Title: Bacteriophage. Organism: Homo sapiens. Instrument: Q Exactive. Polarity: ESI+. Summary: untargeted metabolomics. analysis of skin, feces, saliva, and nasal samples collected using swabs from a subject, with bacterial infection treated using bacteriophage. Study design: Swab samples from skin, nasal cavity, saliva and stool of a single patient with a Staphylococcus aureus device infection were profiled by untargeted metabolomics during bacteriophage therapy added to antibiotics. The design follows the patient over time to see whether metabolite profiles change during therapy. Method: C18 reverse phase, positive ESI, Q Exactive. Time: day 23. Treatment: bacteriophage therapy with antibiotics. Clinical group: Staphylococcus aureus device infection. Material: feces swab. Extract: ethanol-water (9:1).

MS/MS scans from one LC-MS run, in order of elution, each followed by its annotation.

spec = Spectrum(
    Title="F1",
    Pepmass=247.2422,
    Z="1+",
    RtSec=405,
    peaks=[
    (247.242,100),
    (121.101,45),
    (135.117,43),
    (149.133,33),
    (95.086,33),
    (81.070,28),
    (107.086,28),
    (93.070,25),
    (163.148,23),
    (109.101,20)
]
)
Composition C18H31+; not identified further. Estimated probability 1.00.
Peaks: 81.070 C6H9+; 93.070 C7H9+; 95.086 C7H11+; 107.086 C8H11+; 109.101 C8H13+; 121.101 C9H13+; 135.117 C10H15+; 149.133 C11H17+ loss of C7H14; 163.148 C12H19+ loss of C6H12; 247.242 C18H31+ (precursor)

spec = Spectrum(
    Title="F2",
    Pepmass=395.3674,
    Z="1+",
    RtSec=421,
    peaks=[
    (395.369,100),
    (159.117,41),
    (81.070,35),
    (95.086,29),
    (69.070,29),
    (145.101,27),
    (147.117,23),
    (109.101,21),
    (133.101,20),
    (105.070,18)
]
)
Composition C29H47+; not identified further. Estimated probability 0.99.
Peaks: 69.070 C5H9+; 81.070 C6H9+; 95.086 C7H11+; 105.070 C8H9+; 109.101 C8H13+; 133.101 C10H13+; 145.101 C11H13+; 147.117 C11H15+; 159.117 C12H15+; 395.369 C29H47+ (precursor)

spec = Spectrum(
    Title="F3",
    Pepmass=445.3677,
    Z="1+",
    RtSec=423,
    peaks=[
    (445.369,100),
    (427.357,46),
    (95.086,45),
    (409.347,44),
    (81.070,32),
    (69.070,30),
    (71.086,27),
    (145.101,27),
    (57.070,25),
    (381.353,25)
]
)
Level 3: related to the [M+H-H2O]+ ion of cholestan-6-oxo-3,5-diol (LMST01010126), CC(C)CCCC(C)C1CCC2C3CC(=O)C4(O)CC(O)CCC4(C)C3CCC12C, with +C2H4O (+44.0262 Da). 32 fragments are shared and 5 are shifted. That gives C29H49O3+. The link is tentative.
Peaks: 57.070 C4H9+; 69.070 C5H9+; 71.086 C5H11+; 81.070 C6H9+; 95.086 C7H11+; 145.101 C11H13+; 409.347 C29H45O+ loss of 2 H2O; 427.357 C29H47O2+ loss of H2O; 445.369 C29H49O3+ (precursor)

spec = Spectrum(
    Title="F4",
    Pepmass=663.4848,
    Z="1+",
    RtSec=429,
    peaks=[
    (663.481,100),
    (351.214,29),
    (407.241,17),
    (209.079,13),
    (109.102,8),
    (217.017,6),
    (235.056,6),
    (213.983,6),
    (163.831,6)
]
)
No annotation.

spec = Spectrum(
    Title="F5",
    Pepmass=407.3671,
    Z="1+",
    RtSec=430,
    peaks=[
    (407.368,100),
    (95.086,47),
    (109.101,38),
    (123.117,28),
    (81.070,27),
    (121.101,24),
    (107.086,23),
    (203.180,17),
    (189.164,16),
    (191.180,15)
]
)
Composition C30H47+; not identified further. Estimated probability 0.97.
Peaks: 81.070 C6H9+; 95.086 C7H11+; 107.086 C8H11+; 109.101 C8H13+; 121.101 C9H13+; 123.117 C9H15+; 189.164 C14H21+; 191.180 C14H23+; 203.180 C15H23+; 407.368 C30H47+ (precursor)

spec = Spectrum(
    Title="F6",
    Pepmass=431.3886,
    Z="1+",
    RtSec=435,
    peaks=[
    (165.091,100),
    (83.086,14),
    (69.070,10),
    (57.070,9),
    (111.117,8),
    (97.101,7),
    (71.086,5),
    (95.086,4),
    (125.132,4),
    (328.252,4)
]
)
[M+H]+, C29H50O2, Cc1c(C)c2c(c(C)c1O)CCC(C)(CCCC(C)CCCC(C)CCCC(C)C)O2, alpha-Tocopherol [level 2] Branching and double-bond position are not determined by this spectrum.
Peaks: 57.070 C4H9+; 71.086 C5H11+; 83.086 C6H11+; 97.101 C7H13+; 111.117 C8H15+; 125.132 C9H17+; 165.091 C10H13O2+

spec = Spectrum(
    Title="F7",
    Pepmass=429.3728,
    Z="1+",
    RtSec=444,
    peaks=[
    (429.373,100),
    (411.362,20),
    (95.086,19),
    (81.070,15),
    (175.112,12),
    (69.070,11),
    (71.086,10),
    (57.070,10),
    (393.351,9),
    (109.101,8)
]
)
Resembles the [M+H-H2O]+ spectrum of cholestan-6-oxo-3,5-diol (LMST01010126) (CC(C)CCCC(C)C1CCC2C3CC(=O)C4(O)CC(O)CCC4(C)C3CCC12C, m/z 401.3414); the precursor differs by +C2H4. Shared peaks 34, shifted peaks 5. That gives C29H49O2+. The link is tentative.
Peaks: 57.070 C4H9+; 69.070 C5H9+; 71.086 C5H11+; 81.070 C6H9+; 95.086 C7H11+; 109.101 C8H13+; 175.112 C12H15O+; 393.351 C29H45+ loss of 2 H2O; 411.362 C29H47O+ loss of H2O; 429.373 C29H49O2+ (precursor)

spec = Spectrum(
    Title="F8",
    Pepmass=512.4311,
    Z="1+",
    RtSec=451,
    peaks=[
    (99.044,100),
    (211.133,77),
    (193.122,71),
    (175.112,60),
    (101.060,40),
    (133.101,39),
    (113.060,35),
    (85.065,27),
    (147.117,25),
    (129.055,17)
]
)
Tentative composition C30H58NO5+. Estimated probability 0.78.
Peaks: 85.065 C5H9O+; 99.044 C5H7O2+; 101.060 C5H9O2+; 113.060 C6H9O2+; 129.055 C6H9O3+; 133.101 C10H13+; 147.117 C11H15+; 175.112 C12H15O+; 193.122 C12H17O2+; 211.133 C12H19O3+

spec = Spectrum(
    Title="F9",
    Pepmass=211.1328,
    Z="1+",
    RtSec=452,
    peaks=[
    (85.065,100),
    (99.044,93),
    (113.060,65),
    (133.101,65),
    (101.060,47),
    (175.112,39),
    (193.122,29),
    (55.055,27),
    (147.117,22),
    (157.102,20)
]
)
Composition C12H19O3+; not identified further. Estimated probability 1.00.
Peaks: 55.055 C4H7+; 85.065 C5H9O+; 99.044 C5H7O2+; 101.060 C5H9O2+; 113.060 C6H9O2+ loss of C6H10O; 133.101 C10H13+ loss of C2H6O3; 147.117 C11H15+ loss of CH2O2 + H2O; 157.102 C12H13+ loss of 3 H2O; 175.112 C12H15O+ loss of 2 H2O; 193.122 C12H17O2+ loss of H2O

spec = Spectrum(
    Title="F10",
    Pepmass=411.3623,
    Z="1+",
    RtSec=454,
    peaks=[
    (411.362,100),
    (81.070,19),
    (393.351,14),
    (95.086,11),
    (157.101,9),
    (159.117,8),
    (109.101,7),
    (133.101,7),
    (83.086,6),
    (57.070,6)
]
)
Composition C29H47O+; not identified further. Class: Steroids and steroid derivatives. Estimated probability 1.00.
Peaks: 57.070 C4H9+; 81.070 C6H9+; 83.086 C6H11+; 95.086 C7H11+; 109.101 C8H13+; 133.101 C10H13+; 157.101 C12H13+; 159.117 C12H15+; 393.351 C29H45+ loss of H2O; 411.362 C29H47O+ (precursor)

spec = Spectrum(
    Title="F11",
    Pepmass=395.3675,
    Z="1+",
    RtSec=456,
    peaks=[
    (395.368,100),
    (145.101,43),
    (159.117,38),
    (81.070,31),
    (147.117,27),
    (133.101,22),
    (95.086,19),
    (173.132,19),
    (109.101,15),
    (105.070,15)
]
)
Composition C29H47+; not identified further. Class: Steroids and steroid derivatives. Estimated probability 0.99.
Peaks: 81.070 C6H9+; 95.086 C7H11+; 105.070 C8H9+; 109.101 C8H13+; 133.101 C10H13+; 145.101 C11H13+; 147.117 C11H15+; 159.117 C12H15+; 173.132 C13H17+; 395.368 C29H47+ (precursor)

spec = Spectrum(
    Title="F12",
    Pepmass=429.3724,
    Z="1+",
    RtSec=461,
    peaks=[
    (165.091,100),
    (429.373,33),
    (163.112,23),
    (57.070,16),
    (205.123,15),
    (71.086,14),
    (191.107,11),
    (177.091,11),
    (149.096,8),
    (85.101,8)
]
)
Composition C29H49O2+; not identified further. Class: Prenol lipids. Estimated probability 0.99.
Peaks: 57.070 C4H9+; 71.086 C5H11+; 85.101 C6H13+; 149.096 C10H13O+; 163.112 C11H15O+; 165.091 C10H13O2+; 177.091 C11H13O2+; 191.107 C12H15O2+; 205.123 C13H17O2+; 429.373 C29H49O2+ (precursor)

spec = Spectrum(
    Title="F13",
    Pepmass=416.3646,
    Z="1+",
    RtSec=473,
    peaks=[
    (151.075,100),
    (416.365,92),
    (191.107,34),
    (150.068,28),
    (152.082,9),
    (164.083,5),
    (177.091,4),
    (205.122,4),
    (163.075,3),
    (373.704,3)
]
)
Not annotated.

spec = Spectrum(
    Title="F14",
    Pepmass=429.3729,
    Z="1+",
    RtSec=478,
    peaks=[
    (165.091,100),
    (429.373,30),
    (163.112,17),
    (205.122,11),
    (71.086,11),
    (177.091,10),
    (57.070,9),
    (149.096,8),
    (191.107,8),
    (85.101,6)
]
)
Composition C29H49O2+; not identified further. Class: Prenol lipids. Estimated probability 0.99.
Candidates, with the chance of each: Cc1c(C)c2c(c(C)c1O)C=CC(C)(CCCC(C)CCCC(C)CCCC(C)C)O2 as [M+H]+ (0.12); Tocopherylquinone, CC1=C(C)C(=O)C(CCC(C)(O)CCCC(C)CCCC(C)CCCC(C)C)=C(C)C1=O as [M+H-H2O]+ (0.09); Cc1c(C)c2c(c(C)c1O)CCC(C)(CCCC(C)CCCC(C)CCCC(C)(C)O)O2 as [M+H-H2O]+ (0.04); 13-hydroxy-alpha-tocopherol, Cc1c(C)c2c(c(C)c1O)CCC(C)(CCCC(C)CCCC(C)CCCC(C)CO)O2 as [M+H-H2O]+ (0.03); none of these (0.72)
Peaks: 57.070 C4H9+; 71.086 C5H11+; 85.101 C6H13+; 149.096 C10H13O+; 163.112 C11H15O+; 165.091 C10H13O2+; 177.091 C11H13O2+; 191.107 C12H15O2+; 205.122 C13H17O2+; 429.373 C29H49O2+ (precursor)

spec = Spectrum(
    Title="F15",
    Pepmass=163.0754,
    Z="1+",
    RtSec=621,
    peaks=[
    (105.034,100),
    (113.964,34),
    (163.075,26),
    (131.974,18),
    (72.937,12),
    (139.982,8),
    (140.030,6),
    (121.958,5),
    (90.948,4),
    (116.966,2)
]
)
Composition C10H11O2+; not identified further. Estimated probability 0.92.
Candidates, with the chance of each: Benzoylacetone, CC(=O)CC(=O)c1ccccc1 as [M+H]+ (0.30); Allyl benzoate, C=CCOC(=O)c1ccccc1 as [M+H]+ (0.06); 2-hydroxypropyl benzoate, CC(O)COC(=O)c1ccccc1 as [M+H-H2O]+ (0.05); 3-hydroxypropyl benzoate, O=C(OCCCO)c1ccccc1 as [M+H-H2O]+ (0.03); none of these (0.56)
Peaks: 105.034 C7H5O+ loss of C3H6O; 163.075 C10H11O2+ (precursor)

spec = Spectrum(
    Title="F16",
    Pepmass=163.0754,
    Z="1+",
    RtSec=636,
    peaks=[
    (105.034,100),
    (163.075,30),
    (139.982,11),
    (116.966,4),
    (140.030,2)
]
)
Composition C10H11O2+; not identified further. Estimated probability 1.00.
Candidates for C10H10O2 [M+H]+, with the chance of each: Allyl benzoate, C=CCOC(=O)c1ccccc1 (0.30); Benzoylacetone, CC(=O)CC(=O)c1ccccc1 (0.17); none of these (0.53)
Peaks: 105.034 C7H5O+ loss of C3H6O; 163.075 C10H11O2+ (precursor)
